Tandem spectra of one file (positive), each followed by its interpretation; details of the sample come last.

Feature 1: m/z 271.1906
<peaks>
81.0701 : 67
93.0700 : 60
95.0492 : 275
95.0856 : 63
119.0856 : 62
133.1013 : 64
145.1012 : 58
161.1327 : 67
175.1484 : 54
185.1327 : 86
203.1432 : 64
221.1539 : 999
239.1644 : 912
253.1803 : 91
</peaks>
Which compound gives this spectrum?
Ion C15H27O4+, likely [M+H]+ of C15H26O4; structure open. (p = 0.99). Retention 530 s.
Annotated peaks: 81.0701 C6H9+ loss of C9H18O4; 93.0700 C7H9+ loss of C8H18O4; 95.0492 C6H7O+ loss of C9H20O3; 95.0856 C7H11+ loss of C8H16O4; 119.0856 C9H11+ loss of C6H16O4; 133.1013 C10H13+ loss of C5H14O4; 145.1012 C11H13+ loss of C4H14O4; 161.1327 C12H17+ loss of C3H10O4; 175.1484 C13H19+ loss of C2H8O4; 185.1327 C14H17+ loss of CH10O4; 203.1432 C14H19O+ loss of CH8O3; 221.1539 C14H21O2+ loss of CH6O2; 239.1644 C14H23O3+ loss of CH4O; 253.1803 C15H25O3+ loss of H2O

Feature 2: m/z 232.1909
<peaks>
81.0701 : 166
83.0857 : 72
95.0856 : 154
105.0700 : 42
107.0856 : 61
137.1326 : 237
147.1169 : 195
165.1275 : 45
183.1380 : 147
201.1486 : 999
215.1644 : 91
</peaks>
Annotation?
Ion formula C12H26NO3+; adduct and structure open. Class: Fatty Acyls. (p = 1.00). Retention 530 s.
Annotated peaks: 81.0701 C6H9+ loss of C6H17NO3; 83.0857 C6H11+ loss of C6H15NO3; 95.0856 C7H11+ loss of C5H15NO3; 105.0700 C8H9+ loss of C4H17NO3; 107.0856 C8H11+ loss of C4H15NO3; 137.1326 C10H17+ loss of C2H9NO3; 147.1169 C11H15+ loss of CH11NO3; 165.1275 C11H17O+ loss of CH9NO2; 183.1380 C11H19O2+ loss of CH7NO; 201.1486 C11H21O3+ loss of CH5N; 215.1644 C12H23O3+ loss of NH3

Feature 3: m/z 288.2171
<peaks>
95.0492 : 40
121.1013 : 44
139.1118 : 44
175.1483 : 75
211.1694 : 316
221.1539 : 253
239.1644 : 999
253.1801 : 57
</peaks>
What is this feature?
Ion formula C15H30NO4+; adduct and structure open. (p = 1.00). Retention 531 s.
Annotated peaks: 95.0492 C6H7O+ loss of C9H23NO3; 139.1118 C9H15O+ loss of C6H15NO3; 175.1483 C13H19+ loss of C2H11NO4; 211.1694 C13H23O2+ loss of C2H7NO2; 221.1539 C14H21O2+ loss of CH9NO2; 239.1644 C14H23O3+ loss of CH7NO; 253.1801 C15H25O3+ loss of H2O + NH3

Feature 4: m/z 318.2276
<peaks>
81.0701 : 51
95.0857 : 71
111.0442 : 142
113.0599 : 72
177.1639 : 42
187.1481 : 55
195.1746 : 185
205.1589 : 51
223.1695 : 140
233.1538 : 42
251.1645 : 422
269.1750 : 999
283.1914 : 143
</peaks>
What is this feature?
Ion formula C16H32NO5+; adduct and structure open. (p = 1.00). Retention 531 s.
Annotated peaks: 81.0701 C6H9+; 95.0857 C7H11+; 111.0442 C6H7O2+; 113.0599 C6H9O2+; 177.1639 C13H21+ loss of C3H11NO5; 187.1481 C14H19+ loss of C2H13NO5; 195.1746 C13H23O+ loss of C3H9NO4; 205.1589 C14H21O+ loss of C2H11NO4; 223.1695 C14H23O2+ loss of C2H9NO3; 233.1538 C15H21O2+ loss of CH11NO3; 251.1645 C15H23O3+ loss of CH9NO2; 269.1750 C15H25O4+ loss of CH7NO; 283.1914 C16H27O4+ loss of H2O + NH3

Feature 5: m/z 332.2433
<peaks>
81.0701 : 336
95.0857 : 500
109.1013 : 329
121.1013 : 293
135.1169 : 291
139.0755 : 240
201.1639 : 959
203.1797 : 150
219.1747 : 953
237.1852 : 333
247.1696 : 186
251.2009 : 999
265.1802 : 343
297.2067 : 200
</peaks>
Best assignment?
Ion formula C17H34NO5+; adduct and structure open. (p = 1.00). Retention 532 s.
Annotated peaks: 81.0701 C6H9+; 95.0857 C7H11+; 109.1013 C8H13+; 135.1169 C10H15+ loss of C7H19NO5; 139.0755 C8H11O2+ loss of C9H23NO3; 201.1639 C15H21+ loss of C2H13NO5; 203.1797 C15H23+ loss of C2H11NO5; 219.1747 C15H23O+ loss of C2H11NO4; 237.1852 C15H25O2+ loss of C2H9NO3; 247.1696 C16H23O2+ loss of CH11NO3; 251.2009 C16H27O2+ loss of CH7NO3; 265.1802 C16H25O3+ loss of CH9NO2; 297.2067 C17H29O4+ loss of H2O + NH3

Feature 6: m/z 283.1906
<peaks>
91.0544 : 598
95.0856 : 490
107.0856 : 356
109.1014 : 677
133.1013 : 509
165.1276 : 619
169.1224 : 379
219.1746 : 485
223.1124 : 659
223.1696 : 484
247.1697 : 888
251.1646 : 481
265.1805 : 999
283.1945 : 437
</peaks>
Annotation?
Ion formula C16H27O4+; adduct and structure open. (p = 0.97). Retention 533 s.
Annotated peaks: 91.0544 C7H7+ loss of C9H20O4; 95.0856 C7H11+ loss of C9H16O4; 107.0856 C8H11+ loss of C8H16O4; 109.1014 C8H13+ loss of C8H14O4; 133.1013 C10H13+ loss of C6H14O4; 165.1276 C11H17O+ loss of C5H10O3; 169.1224 C10H17O2+ loss of C6H10O2; 219.1746 C15H23O+ loss of CH2O2 + H2O; 223.1696 C14H23O2+ loss of C2H4O2; 247.1697 C16H23O2+ loss of 2 H2O; 251.1646 C15H23O3+ loss of CH4O; 265.1805 C16H25O3+ loss of H2O

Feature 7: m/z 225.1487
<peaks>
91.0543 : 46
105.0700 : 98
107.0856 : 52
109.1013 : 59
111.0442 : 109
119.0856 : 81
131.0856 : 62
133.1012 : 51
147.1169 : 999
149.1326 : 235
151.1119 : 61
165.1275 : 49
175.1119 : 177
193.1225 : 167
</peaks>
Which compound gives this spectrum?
Ion formula C13H21O3+; adduct and structure open. (p = 1.00). Retention 533 s.
Annotated peaks: 91.0543 C7H7+ loss of C6H14O3; 105.0700 C8H9+ loss of C5H12O3; 107.0856 C8H11+ loss of C5H10O3; 109.1013 C8H13+ loss of C5H8O3; 111.0442 C6H7O2+ loss of C7H14O; 119.0856 C9H11+ loss of C4H10O3; 131.0856 C10H11+ loss of C3H10O3; 133.1012 C10H13+ loss of C3H8O3; 147.1169 C11H15+ loss of C2H6O3; 149.1326 C11H17+ loss of C2H4O3; 151.1119 C10H15O+ loss of C3H6O2; 165.1275 C11H17O+ loss of C2H4O2; 175.1119 C12H15O+ loss of CH6O2; 193.1225 C12H17O2+ loss of CH4O

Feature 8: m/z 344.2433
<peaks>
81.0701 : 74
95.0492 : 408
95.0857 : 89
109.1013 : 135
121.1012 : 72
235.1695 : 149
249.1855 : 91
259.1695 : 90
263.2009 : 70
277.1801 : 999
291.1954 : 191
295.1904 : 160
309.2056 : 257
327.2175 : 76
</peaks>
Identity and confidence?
Ion formula C18H34NO5+; adduct and structure open. (p = 1.00). Retention 533 s.
Annotated peaks: 81.0701 C6H9+; 95.0492 C6H7O+; 95.0857 C7H11+; 109.1013 C8H13+; 235.1695 C15H23O2+ loss of C3H11NO3; 249.1855 C16H25O2+ loss of C2H9NO3; 259.1695 C17H23O2+ loss of CH11NO3; 263.2009 C17H27O2+ loss of CH7NO3; 277.1801 C17H25O3+ loss of CH9NO2; 291.1954 C18H27O3+ loss of 2 H2O + NH3; 295.1904 C17H27O4+ loss of CH7NO; 309.2056 C18H29O4+ loss of H2O + NH3; 327.2175 C18H31O5+ loss of NH3

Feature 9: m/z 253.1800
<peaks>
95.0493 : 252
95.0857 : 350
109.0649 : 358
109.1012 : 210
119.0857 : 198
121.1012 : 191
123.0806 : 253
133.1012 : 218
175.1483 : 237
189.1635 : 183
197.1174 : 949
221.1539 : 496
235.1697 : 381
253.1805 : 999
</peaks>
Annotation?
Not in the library, but it fragments like Nootkatone (C=C(C)C1CCC2=CC(=O)CC(C)C2(C)C1) offset by +34.0055 = +H2O2. That gives C15H24O3 ([M+H]+). The link is tentative. Retention 534 s.
Annotated peaks: 95.0857 C7H11+ loss of C8H14O3; 109.0649 C7H9O+ loss of C8H16O2; 109.1012 C8H13+ loss of C7H12O3; 119.0857 C9H11+ loss of C6H14O3; 123.0806 C8H11O+ loss of C7H14O2; 133.1012 C10H13+ loss of C5H12O3; 175.1483 C13H19+ loss of C2H6O3; 197.1174 C11H17O3+ loss of C4H8; 235.1697 C15H23O2+ loss of H2O; 253.1805 C15H25O3+ precursor

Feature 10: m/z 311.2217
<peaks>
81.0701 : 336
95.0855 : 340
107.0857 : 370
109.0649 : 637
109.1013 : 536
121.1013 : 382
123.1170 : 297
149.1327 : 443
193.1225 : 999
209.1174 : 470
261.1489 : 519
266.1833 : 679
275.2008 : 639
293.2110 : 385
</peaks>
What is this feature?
Ion formula C18H31O4+; adduct and structure open. (p = 1.00). Retention 534 s.
Annotated peaks: 81.0701 C6H9+; 95.0855 C7H11+; 107.0857 C8H11+; 109.0649 C7H9O+; 109.1013 C8H13+; 123.1170 C9H15+ loss of C9H16O4; 149.1327 C11H17+ loss of C7H14O4; 193.1225 C12H17O2+ loss of C6H14O2; 209.1174 C12H17O3+ loss of C6H14O; 275.2008 C18H27O2+ loss of 2 H2O; 293.2110 C18H29O3+ loss of H2O

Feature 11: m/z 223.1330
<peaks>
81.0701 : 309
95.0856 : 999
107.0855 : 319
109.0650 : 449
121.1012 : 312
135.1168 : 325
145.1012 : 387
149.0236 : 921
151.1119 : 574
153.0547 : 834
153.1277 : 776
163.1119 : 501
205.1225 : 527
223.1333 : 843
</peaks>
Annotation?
Ion formula C13H19O3+; adduct and structure open. (p = 0.99). Retention 535 s.
Annotated peaks: 81.0701 C6H9+ loss of C7H10O3; 95.0856 C7H11+ loss of C6H8O3; 107.0855 C8H11+ loss of C5H8O3; 109.0650 C7H9O+ loss of C6H10O2; 135.1168 C10H15+ loss of C3H4O3; 145.1012 C11H13+ loss of C2H6O3; 151.1119 C10H15O+ loss of C3H4O2; 153.0547 C8H9O3+ loss of C5H10; 153.1277 C10H17O+ loss of C3H2O2; 163.1119 C11H15O+ loss of C2H4O2; 205.1225 C13H17O2+ loss of H2O; 223.1333 C13H19O3+ precursor

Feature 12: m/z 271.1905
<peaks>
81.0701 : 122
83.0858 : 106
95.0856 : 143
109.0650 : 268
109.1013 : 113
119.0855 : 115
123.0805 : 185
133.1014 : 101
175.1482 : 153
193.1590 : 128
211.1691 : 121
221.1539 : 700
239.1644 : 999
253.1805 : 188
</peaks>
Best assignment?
Ion C15H27O4+, likely [M+H]+ of C15H26O4; structure open. (p = 0.97). Retention 536 s.
Annotated peaks: 81.0701 C6H9+ loss of C9H18O4; 83.0858 C6H11+ loss of C9H16O4; 95.0856 C7H11+ loss of C8H16O4; 109.0650 C7H9O+ loss of C8H18O3; 109.1013 C8H13+ loss of C7H14O4; 119.0855 C9H11+ loss of C6H16O4; 123.0805 C8H11O+ loss of C7H16O3; 133.1014 C10H13+ loss of C5H14O4; 175.1482 C13H19+ loss of C2H8O4; 193.1590 C13H21O+ loss of C2H6O3; 211.1691 C13H23O2+ loss of C2H4O2; 221.1539 C14H21O2+ loss of CH6O2; 239.1644 C14H23O3+ loss of CH4O; 253.1805 C15H25O3+ loss of H2O

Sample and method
Source given for the study: environmental samples
This injection: extract: PPL solid-phase extraction; method: laboratory 1; material: algae extract 45% in marine DOM
Dataset: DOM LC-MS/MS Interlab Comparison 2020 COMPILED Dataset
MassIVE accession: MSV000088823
